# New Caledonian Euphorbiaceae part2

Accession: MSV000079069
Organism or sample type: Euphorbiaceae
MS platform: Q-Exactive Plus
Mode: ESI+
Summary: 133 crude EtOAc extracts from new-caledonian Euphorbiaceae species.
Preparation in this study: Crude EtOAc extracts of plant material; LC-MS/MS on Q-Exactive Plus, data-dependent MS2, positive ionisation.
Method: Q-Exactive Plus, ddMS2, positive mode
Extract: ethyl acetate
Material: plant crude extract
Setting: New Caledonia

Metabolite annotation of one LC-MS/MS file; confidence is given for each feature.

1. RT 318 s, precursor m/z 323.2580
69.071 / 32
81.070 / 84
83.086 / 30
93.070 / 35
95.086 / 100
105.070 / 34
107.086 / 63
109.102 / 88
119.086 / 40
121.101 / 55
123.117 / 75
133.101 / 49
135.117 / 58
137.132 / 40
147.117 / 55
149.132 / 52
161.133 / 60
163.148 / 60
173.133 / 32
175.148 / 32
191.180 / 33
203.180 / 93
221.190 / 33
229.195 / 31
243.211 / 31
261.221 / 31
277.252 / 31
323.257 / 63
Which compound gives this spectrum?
C20H34O3, [M+H]+: Imbricatolic Acid or an isomer (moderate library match). OC(=O)C1(C)CCCC2(C)C(CCC(C)CCO)C(=C)CCC12. Class: Lipids and lipid-like molecules / Prenol lipids.
Peak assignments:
  81.070: C6H9+
  83.086: C6H11+
  93.070: C7H9+
  95.086: C7H11+
  105.070: C8H9+
  107.086: C8H11+
  109.102: C8H13+
  119.086: C9H11+
  137.132: C10H17+ loss of C10H18O3
  147.117: C11H15+ loss of C9H20O3
  149.132: C11H17+ loss of C9H18O3
  161.133: C12H17+ loss of C8H18O3
  163.148: C12H19+ loss of C8H16O3
  175.148: C13H19+ loss of C7H16O3
  191.180: C14H23+ loss of C6H12O3
  203.180: C15H23+ loss of C5H12O3
  221.190: C15H25O+ loss of C5H10O2
  323.257: C20H35O3+ precursor

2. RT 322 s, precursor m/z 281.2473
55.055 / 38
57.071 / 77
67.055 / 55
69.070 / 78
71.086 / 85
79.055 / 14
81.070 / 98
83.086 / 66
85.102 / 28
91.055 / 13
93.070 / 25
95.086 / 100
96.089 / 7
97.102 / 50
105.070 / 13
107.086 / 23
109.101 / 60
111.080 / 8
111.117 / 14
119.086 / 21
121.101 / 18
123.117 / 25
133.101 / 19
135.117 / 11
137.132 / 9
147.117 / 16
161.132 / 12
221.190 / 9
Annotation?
Putatively 9,10-Dihydroxystearic acid (C18H36O4, [M+H-2H2O]+): CCCCCCCCC(O)C(O)CCCCCCCC(=O)O In shorthand, FA 18:0;O2. The spectrum does not place double bonds or branches. Class: Lipids and lipid-like molecules > Fatty Acyls.
Peak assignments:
  55.055: C4H7+
  57.071: C4H9+
  67.055: C5H7+
  69.070: C5H9+
  71.086: C5H11+
  81.070: C6H9+
  83.086: C6H11+ loss of C12H22O2
  85.102: C6H13+ loss of C12H20O2
  91.055: C7H7+ loss of C11H26O2
  93.070: C7H9+ loss of C11H24O2
  95.086: C7H11+ loss of C11H22O2
  97.102: C7H13+ loss of C11H20O2
  105.070: C8H9+ loss of C10H24O2
  109.101: C8H13+ loss of C10H20O2
  119.086: C9H11+ loss of C9H22O2
  147.117: C11H15+ loss of C7H18O2

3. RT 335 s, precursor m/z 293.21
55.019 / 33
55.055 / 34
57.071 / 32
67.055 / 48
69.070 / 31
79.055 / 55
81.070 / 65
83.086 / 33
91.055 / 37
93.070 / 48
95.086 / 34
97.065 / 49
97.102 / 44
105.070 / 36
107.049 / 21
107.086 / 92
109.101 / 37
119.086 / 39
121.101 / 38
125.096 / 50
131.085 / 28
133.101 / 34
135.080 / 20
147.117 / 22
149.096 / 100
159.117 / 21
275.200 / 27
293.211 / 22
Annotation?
FA 18:3;O2, C18H30O4, [M+H-H2O]+ (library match). Belongs to fatty acid.
Peak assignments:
  55.019: C3H3O+
  55.055: C4H7+
  57.071: C4H9+
  67.055: C5H7+
  69.070: C5H9+
  79.055: C6H7+
  81.070: C6H9+
  83.086: C6H11+
  91.055: C7H7+
  93.070: C7H9+
  95.086: C7H11+ loss of C11H18O3
  97.065: C6H9O+ loss of C12H20O2
  97.102: C7H13+ loss of C11H16O3
  105.070: C8H9+ loss of C10H20O3
  107.049: C7H7O+ loss of C11H22O2
  107.086: C8H11+ loss of C10H18O3
  109.101: C8H13+ loss of C10H16O3
  119.086: C9H11+ loss of C9H18O3
  125.096: C8H13O+ loss of C10H16O2
  131.085: C10H11+ loss of C8H18O3
  135.080: C9H11O+ loss of C9H18O2
  147.117: C11H15+ loss of C7H14O3
  149.096: C10H13O+ loss of C8H16O2
  159.117: C12H15+ loss of C6H14O3
  293.211: C18H29O3+ precursor

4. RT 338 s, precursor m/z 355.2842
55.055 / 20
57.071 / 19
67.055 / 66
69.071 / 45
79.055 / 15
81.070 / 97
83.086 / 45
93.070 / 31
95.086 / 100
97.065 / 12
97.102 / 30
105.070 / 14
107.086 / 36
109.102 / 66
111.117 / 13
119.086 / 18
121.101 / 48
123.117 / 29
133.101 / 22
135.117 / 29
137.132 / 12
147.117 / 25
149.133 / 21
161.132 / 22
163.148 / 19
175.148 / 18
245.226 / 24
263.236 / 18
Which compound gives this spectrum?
Tentative: MG 18:2 (C21H38O4, [M+H]+). Class: monoacylglycerol.
Peak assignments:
  79.055: C6H7+
  81.070: C6H9+
  83.086: C6H11+
  93.070: C7H9+
  95.086: C7H11+
  97.065: C6H9O+
  97.102: C7H13+
  105.070: C8H9+
  107.086: C8H11+
  109.102: C8H13+
  111.117: C8H15+
  119.086: C9H11+
  137.132: C10H17+
  147.117: C11H15+
  149.133: C11H17+
  161.132: C12H17+ loss of C9H22O4
  163.148: C12H19+ loss of C9H20O4
  175.148: C13H19+ loss of C8H20O4
  245.226: C18H29+ loss of C3H10O4
  263.236: C18H31O+ loss of C3H8O3

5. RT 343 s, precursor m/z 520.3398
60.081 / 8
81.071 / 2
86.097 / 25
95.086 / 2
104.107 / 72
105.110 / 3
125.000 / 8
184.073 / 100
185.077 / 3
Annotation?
Fragments are those of a lysophosphatidylcholine. Mass fits LPC 18:2, C26H50NO7P, as [M+H]+. Double-bond position and branching are not determined.
Peak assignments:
  60.081: C3H10N+
  86.097: C5H12N+
  104.107: C5H14NO+
  125.000: C2H6O4P+
  184.073: C5H15NO4P+

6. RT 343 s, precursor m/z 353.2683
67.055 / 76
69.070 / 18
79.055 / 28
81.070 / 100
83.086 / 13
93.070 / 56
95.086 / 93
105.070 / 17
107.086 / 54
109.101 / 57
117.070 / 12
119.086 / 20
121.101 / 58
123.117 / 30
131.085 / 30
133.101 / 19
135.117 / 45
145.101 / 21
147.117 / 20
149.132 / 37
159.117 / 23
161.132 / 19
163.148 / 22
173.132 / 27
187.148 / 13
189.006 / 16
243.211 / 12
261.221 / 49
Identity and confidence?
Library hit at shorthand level: MG 18:3 | C21H36O4 | [M+H]+. Compound class: monoacylglycerol.
Peak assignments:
  67.055: C5H7+
  69.070: C5H9+
  79.055: C6H7+
  81.070: C6H9+
  83.086: C6H11+
  93.070: C7H9+
  95.086: C7H11+
  105.070: C8H9+
  107.086: C8H11+
  109.101: C8H13+
  117.070: C9H9+
  119.086: C9H11+
  131.085: C10H11+
  145.101: C11H13+
  147.117: C11H15+
  149.132: C11H17+
  159.117: C12H15+ loss of C9H22O4
  161.132: C12H17+ loss of C9H20O4
  163.148: C12H19+ loss of C9H18O4
  173.132: C13H17+ loss of C8H20O4
  187.148: C14H19+ loss of C7H18O4
  243.211: C18H27+ loss of C3H10O4
  261.221: C18H29O+ loss of C3H8O3

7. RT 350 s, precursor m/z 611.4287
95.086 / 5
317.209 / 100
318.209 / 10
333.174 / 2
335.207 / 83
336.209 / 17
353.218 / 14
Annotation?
Unassigned.

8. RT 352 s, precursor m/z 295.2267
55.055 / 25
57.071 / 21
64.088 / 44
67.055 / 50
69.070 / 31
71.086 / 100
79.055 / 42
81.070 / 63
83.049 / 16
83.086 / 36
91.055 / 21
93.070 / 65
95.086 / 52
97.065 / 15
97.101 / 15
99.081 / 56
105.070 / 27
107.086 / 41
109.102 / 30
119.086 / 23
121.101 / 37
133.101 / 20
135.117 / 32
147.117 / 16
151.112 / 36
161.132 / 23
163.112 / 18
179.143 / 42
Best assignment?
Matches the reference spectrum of FA 18:3;O: C18H30O3, ion [M+H]+. Belongs to fatty acid.
Peak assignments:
  55.055: C4H7+
  57.071: C4H9+
  67.055: C5H7+
  69.070: C5H9+
  71.086: C5H11+
  79.055: C6H7+
  81.070: C6H9+
  83.049: C5H7O+
  83.086: C6H11+
  91.055: C7H7+
  93.070: C7H9+
  95.086: C7H11+
  97.065: C6H9O+ loss of C12H22O2
  97.101: C7H13+ loss of C11H18O3
  99.081: C6H11O+ loss of C12H20O2
  105.070: C8H9+ loss of C10H22O3
  107.086: C8H11+ loss of C10H20O3
  109.102: C8H13+ loss of C10H18O3
  119.086: C9H11+ loss of C9H20O3
  147.117: C11H15+ loss of C7H16O3
  151.112: C10H15O+ loss of C8H16O2
  161.132: C12H17+ loss of C6H14O3
  163.112: C11H15O+ loss of C7H16O2
  179.143: C12H19O+ loss of C6H12O2

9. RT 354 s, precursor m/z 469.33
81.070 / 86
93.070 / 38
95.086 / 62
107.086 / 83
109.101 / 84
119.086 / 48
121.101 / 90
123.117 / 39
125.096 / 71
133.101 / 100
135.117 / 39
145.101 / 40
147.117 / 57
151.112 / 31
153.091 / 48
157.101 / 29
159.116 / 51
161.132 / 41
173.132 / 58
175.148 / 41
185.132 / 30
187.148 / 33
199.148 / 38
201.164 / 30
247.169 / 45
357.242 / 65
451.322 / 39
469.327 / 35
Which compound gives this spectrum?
Level 3: C30H44O4 | [M+H]+ | CC1(C(=O)O)CCC2(C)CCC3(C)C(=C2C1)CC(=O)C1C2(C)CCC(=O)C(C)(C)C2CCC13C or isomer.
Peak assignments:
  81.070: C6H9+
  93.070: C7H9+
  95.086: C7H11+
  107.086: C8H11+
  109.101: C8H13+
  119.086: C9H11+
  145.101: C11H13+
  147.117: C11H15+
  157.101: C12H13+
  159.116: C12H15+
  161.132: C12H17+
  173.132: C13H17+
  175.148: C13H19+
  187.148: C14H19+
  199.148: C15H19+
  451.322: C30H43O3+ loss of H2O
  469.327: C30H45O4+ precursor

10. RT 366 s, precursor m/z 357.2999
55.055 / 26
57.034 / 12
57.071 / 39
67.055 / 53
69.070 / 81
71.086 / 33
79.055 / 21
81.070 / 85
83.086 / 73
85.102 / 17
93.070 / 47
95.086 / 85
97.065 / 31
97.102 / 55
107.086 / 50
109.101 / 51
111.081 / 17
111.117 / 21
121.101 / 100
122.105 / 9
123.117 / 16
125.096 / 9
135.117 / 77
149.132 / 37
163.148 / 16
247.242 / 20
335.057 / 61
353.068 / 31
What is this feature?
MG 18:1, C21H40O4, [M+H]+ (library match). Compound class: monoacylglycerol.
Peak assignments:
  55.055: C4H7+
  57.034: C3H5O+
  57.071: C4H9+
  67.055: C5H7+
  69.070: C5H9+
  71.086: C5H11+
  79.055: C6H7+
  81.070: C6H9+
  83.086: C6H11+
  85.102: C6H13+
  93.070: C7H9+
  95.086: C7H11+
  97.065: C6H9O+
  97.102: C7H13+
  107.086: C8H11+
  109.101: C8H13+
  111.081: C7H11O+
  111.117: C8H15+
  125.096: C8H13O+
  149.132: C11H17+
  163.148: C12H19+ loss of C9H22O4
  247.242: C18H31+ loss of C3H10O4

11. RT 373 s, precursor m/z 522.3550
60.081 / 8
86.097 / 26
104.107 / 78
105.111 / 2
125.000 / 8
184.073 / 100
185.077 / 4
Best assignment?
[M+H]+ of LPC 18:1, C26H52NO7P (rule-based lipid annotation).
Peak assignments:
  60.081: C3H10N+
  86.097: C5H12N+
  104.107: C5H14NO+
  125.000: C2H6O4P+
  184.073: C5H15NO4P+

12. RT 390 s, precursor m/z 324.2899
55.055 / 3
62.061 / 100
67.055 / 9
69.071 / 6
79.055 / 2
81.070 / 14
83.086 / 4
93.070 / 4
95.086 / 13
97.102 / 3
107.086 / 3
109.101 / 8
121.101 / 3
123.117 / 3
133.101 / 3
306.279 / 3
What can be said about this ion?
[M+H]+ of NAE 18:2, C20H37NO2; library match, given at the level the spectrum supports. (N-acylethanolamine).
Peak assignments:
  55.055: C4H7+
  62.061: C2H8NO+
  67.055: C5H7+
  69.071: C5H9+
  79.055: C6H7+
  81.070: C6H9+
  83.086: C6H11+
  93.070: C7H9+
  95.086: C7H11+
  97.102: C7H13+
  107.086: C8H11+
  109.101: C8H13+
  306.279: C20H36NO+ loss of H2O

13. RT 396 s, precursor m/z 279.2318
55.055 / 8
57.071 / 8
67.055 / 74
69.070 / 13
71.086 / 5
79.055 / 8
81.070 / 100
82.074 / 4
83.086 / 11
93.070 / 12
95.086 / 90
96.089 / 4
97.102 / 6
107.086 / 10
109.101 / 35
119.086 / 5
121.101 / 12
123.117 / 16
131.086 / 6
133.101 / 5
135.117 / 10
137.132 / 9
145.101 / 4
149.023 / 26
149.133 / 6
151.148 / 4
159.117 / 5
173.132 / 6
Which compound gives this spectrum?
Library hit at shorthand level: FA 18:2;O | C18H32O3 | [M+H-H2O]+. Compound class: fatty acid.
Peak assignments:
  55.055: C4H7+
  57.071: C4H9+
  67.055: C5H7+
  69.070: C5H9+
  71.086: C5H11+
  79.055: C6H7+
  81.070: C6H9+ loss of C12H22O2
  83.086: C6H11+ loss of C12H20O2
  93.070: C7H9+ loss of C11H22O2
  95.086: C7H11+ loss of C11H20O2
  97.102: C7H13+ loss of C11H18O2
  107.086: C8H11+ loss of C10H20O2
  109.101: C8H13+ loss of C10H18O2
  119.086: C9H11+ loss of C9H20O2
  131.086: C10H11+ loss of C8H20O2
  137.132: C10H17+ loss of C8H14O2
  145.101: C11H13+ loss of C7H18O2
  149.133: C11H17+ loss of C7H14O2
  151.148: C11H19+ loss of C7H12O2

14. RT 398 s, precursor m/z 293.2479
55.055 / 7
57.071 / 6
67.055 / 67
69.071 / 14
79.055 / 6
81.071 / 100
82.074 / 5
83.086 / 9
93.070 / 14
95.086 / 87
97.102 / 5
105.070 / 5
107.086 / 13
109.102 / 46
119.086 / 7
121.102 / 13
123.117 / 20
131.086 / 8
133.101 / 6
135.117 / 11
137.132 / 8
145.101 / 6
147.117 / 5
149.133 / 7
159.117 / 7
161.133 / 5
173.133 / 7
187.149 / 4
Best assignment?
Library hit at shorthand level: FA 18:3 methyl ester | C19H32O2 | [M+H]+. Double-bond position and branching are not determined. Compound class: fatty acid ester.
Peak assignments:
  55.055: C4H7+
  57.071: C4H9+
  67.055: C5H7+
  69.071: C5H9+
  79.055: C6H7+
  81.071: C6H9+
  83.086: C6H11+
  93.070: C7H9+
  95.086: C7H11+ loss of C12H22O2
  97.102: C7H13+ loss of C12H20O2
  105.070: C8H9+ loss of C11H24O2
  107.086: C8H11+ loss of C11H22O2
  109.102: C8H13+ loss of C11H20O2
  119.086: C9H11+ loss of C10H22O2
  131.086: C10H11+ loss of C9H22O2
  137.132: C10H17+ loss of C9H16O2
  145.101: C11H13+ loss of C8H20O2
  147.117: C11H15+ loss of C8H18O2
  149.133: C11H17+ loss of C8H16O2
  159.117: C12H15+ loss of C7H18O2
  161.133: C12H17+ loss of C7H16O2

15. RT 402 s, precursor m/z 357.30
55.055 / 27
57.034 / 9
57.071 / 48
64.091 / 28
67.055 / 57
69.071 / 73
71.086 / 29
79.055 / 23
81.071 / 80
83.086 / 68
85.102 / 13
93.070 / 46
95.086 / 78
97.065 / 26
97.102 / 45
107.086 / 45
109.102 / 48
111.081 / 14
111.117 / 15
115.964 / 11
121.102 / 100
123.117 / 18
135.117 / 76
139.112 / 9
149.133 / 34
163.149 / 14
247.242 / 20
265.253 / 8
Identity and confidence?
MG 18:1, C21H40O4, [M+H]+ (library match). Compound class: monoacylglycerol.
Peak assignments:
  55.055: C4H7+
  57.034: C3H5O+
  57.071: C4H9+
  67.055: C5H7+
  69.071: C5H9+
  71.086: C5H11+
  79.055: C6H7+
  81.071: C6H9+
  83.086: C6H11+
  85.102: C6H13+
  93.070: C7H9+
  95.086: C7H11+
  97.065: C6H9O+
  97.102: C7H13+
  107.086: C8H11+
  109.102: C8H13+
  111.081: C7H11O+
  111.117: C8H15+
  139.112: C9H15O+
  149.133: C11H17+
  163.149: C12H19+ loss of C9H22O4
  247.242: C18H31+ loss of C3H10O4
  265.253: C18H33O+ loss of C3H8O3

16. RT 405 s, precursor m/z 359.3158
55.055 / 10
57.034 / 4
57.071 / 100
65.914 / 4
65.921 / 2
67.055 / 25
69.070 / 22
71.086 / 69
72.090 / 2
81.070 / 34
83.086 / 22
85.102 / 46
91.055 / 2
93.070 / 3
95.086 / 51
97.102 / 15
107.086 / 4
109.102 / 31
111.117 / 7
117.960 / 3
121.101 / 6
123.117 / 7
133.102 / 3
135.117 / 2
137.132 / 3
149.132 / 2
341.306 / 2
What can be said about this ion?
[M+H]+ of MG 18:0, C21H42O4; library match, given at the level the spectrum supports. Compound class: monoacylglycerol.
Peak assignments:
  55.055: C4H7+
  57.034: C3H5O+
  57.071: C4H9+
  67.055: C5H7+
  69.070: C5H9+
  71.086: C5H11+
  81.070: C6H9+
  83.086: C6H11+
  85.102: C6H13+
  93.070: C7H9+
  95.086: C7H11+
  97.102: C7H13+
  107.086: C8H11+
  109.102: C8H13+
  111.117: C8H15+
  137.132: C10H17+
  341.306: C21H41O3+ loss of H2O

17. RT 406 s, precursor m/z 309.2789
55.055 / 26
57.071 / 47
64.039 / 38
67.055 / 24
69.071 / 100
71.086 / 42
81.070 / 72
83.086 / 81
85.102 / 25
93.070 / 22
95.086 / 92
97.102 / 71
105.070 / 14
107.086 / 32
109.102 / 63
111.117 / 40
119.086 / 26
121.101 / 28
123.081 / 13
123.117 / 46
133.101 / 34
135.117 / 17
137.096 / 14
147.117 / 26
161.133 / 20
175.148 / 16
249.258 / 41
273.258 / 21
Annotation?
Formula C20H36O2 ([M+H]+), rings plus double bonds: 3. No structure assigned.
Peak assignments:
  55.055: C4H7+
  57.071: C4H9+
  67.055: C5H7+
  69.071: C5H9+
  71.086: C5H11+
  81.070: C6H9+
  83.086: C6H11+
  85.102: C6H13+
  93.070: C7H9+
  95.086: C7H11+
  97.102: C7H13+
  105.070: C8H9+
  107.086: C8H11+
  109.102: C8H13+
  111.117: C8H15+ loss of C12H22O2
  119.086: C9H11+ loss of C11H26O2
  123.081: C8H11O+ loss of C12H26O
  137.096: C9H13O+ loss of C11H24O
  147.117: C11H15+ loss of C9H22O2
  161.133: C12H17+ loss of C8H20O2
  249.258: C18H33+ loss of C2H4O2
  273.258: C20H33+ loss of 2 H2O

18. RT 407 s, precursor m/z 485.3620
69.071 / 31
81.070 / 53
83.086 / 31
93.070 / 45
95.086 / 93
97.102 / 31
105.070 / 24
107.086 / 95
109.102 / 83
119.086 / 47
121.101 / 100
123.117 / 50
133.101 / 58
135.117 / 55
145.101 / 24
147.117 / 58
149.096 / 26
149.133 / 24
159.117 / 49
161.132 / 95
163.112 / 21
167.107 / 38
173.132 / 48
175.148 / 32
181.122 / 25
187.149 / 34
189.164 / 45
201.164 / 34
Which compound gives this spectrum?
Level 3: C31H48O4 | [M+H]+ | Methyl glycyrrhetinate or isomer | COC(=O)C1(C)CCC2(C)CCC3(C)C(=CC(=O)C4C5(C)CCC(O)C(C)(C)C5CCC43C)C2C1 Ambiguous: COC(=O)C1(C)CCC2(C)CCC3(C)C(=C2C1)CC(=O)C1C2(C)CCC(O)C(C)(C)C2CCC13C fits too. Compound class: Lipids and lipid-like molecules > Prenol lipids.
Peak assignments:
  69.071: C5H9+
  81.070: C6H9+
  83.086: C6H11+
  93.070: C7H9+
  95.086: C7H11+
  105.070: C8H9+
  107.086: C8H11+
  109.102: C8H13+
  119.086: C9H11+
  145.101: C11H13+
  147.117: C11H15+
  149.096: C10H13O+
  149.133: C11H17+
  159.117: C12H15+
  161.132: C12H17+
  163.112: C11H15O+
  173.132: C13H17+
  175.148: C13H19+
  187.149: C14H19+
  189.164: C14H21+

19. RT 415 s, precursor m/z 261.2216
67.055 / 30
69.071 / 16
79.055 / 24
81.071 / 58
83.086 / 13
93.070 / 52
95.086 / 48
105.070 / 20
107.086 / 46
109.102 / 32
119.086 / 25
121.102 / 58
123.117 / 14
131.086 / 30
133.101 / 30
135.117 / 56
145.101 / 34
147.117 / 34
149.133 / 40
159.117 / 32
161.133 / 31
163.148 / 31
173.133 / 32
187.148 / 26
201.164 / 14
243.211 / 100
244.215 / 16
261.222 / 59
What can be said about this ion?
FA 18:3, C18H30O2, [M+H-H2O]+ (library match). Compound class: fatty acid.
Peak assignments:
  67.055: C5H7+ loss of C13H22O
  69.071: C5H9+ loss of C13H20O
  79.055: C6H7+ loss of C12H22O
  81.071: C6H9+ loss of C12H20O
  83.086: C6H11+ loss of C12H18O
  93.070: C7H9+ loss of C11H20O
  95.086: C7H11+ loss of C11H18O
  105.070: C8H9+ loss of C10H20O
  107.086: C8H11+ loss of C10H18O
  109.102: C8H13+ loss of C10H16O
  119.086: C9H11+ loss of C9H18O
  131.086: C10H11+ loss of C8H18O
  145.101: C11H13+ loss of C7H16O
  147.117: C11H15+ loss of C7H14O
  149.133: C11H17+ loss of C7H12O
  159.117: C12H15+ loss of C6H14O
  161.133: C12H17+ loss of C6H12O
  163.148: C12H19+ loss of C6H10O
  173.133: C13H17+ loss of C5H12O
  187.148: C14H19+ loss of C4H10O
  201.164: C15H21+ loss of C3H8O
  243.211: C18H27+ loss of H2O
  261.222: C18H29O+ precursor

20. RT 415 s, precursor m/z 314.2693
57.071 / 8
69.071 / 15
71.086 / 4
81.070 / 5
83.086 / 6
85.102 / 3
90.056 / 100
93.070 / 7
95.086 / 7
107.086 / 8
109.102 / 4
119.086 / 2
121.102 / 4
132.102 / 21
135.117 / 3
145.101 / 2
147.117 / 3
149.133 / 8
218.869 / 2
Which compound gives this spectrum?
C18H35NO3, [M+H]+: CCCCCCCCCCCCCCC(=O)NC(C)C(=O)O or an isomer (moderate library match). Chain isomers are possible.
Peak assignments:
  57.071: C4H9+
  69.071: C5H9+
  71.086: C5H11+
  81.070: C6H9+
  83.086: C6H11+
  85.102: C6H13+
  90.056: C3H8NO2+
  95.086: C7H11+
  109.102: C8H13+

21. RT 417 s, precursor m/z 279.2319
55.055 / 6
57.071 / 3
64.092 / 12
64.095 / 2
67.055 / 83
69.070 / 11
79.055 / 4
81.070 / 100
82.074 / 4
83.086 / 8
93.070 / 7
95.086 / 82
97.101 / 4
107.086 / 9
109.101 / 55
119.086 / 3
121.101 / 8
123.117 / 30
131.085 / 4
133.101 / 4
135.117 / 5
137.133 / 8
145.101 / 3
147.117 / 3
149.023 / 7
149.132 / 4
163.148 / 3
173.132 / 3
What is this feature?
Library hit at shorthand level: FA 18:2;O | C18H32O3 | [M+H-H2O]+. Belongs to fatty acid.
Peak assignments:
  55.055: C4H7+
  57.071: C4H9+
  67.055: C5H7+
  69.070: C5H9+
  79.055: C6H7+
  81.070: C6H9+ loss of C12H22O2
  83.086: C6H11+ loss of C12H20O2
  93.070: C7H9+ loss of C11H22O2
  95.086: C7H11+ loss of C11H20O2
  97.101: C7H13+ loss of C11H18O2
  107.086: C8H11+ loss of C10H20O2
  109.101: C8H13+ loss of C10H18O2
  119.086: C9H11+ loss of C9H20O2
  131.085: C10H11+ loss of C8H20O2
  137.133: C10H17+ loss of C8H14O2
  145.101: C11H13+ loss of C7H18O2
  147.117: C11H15+ loss of C7H16O2
  149.132: C11H17+ loss of C7H14O2

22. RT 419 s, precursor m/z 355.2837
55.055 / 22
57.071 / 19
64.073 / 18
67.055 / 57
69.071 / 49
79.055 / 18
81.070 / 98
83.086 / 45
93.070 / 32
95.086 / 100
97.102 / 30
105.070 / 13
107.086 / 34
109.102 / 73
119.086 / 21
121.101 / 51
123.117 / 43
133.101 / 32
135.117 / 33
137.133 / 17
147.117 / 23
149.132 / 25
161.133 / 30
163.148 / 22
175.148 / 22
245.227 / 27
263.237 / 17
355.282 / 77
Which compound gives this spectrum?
Tentative: MG 18:2 (C21H38O4, [M+H]+). Class: monoacylglycerol.
Peak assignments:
  79.055: C6H7+
  81.070: C6H9+
  83.086: C6H11+
  93.070: C7H9+
  95.086: C7H11+
  97.102: C7H13+
  105.070: C8H9+
  107.086: C8H11+
  109.102: C8H13+
  119.086: C9H11+
  137.133: C10H17+
  147.117: C11H15+
  149.132: C11H17+
  161.133: C12H17+ loss of C9H22O4
  163.148: C12H19+ loss of C9H20O4
  175.148: C13H19+ loss of C8H20O4
  245.227: C18H29+ loss of C3H10O4
  263.237: C18H31O+ loss of C3H8O3
  355.282: C21H39O4+ precursor
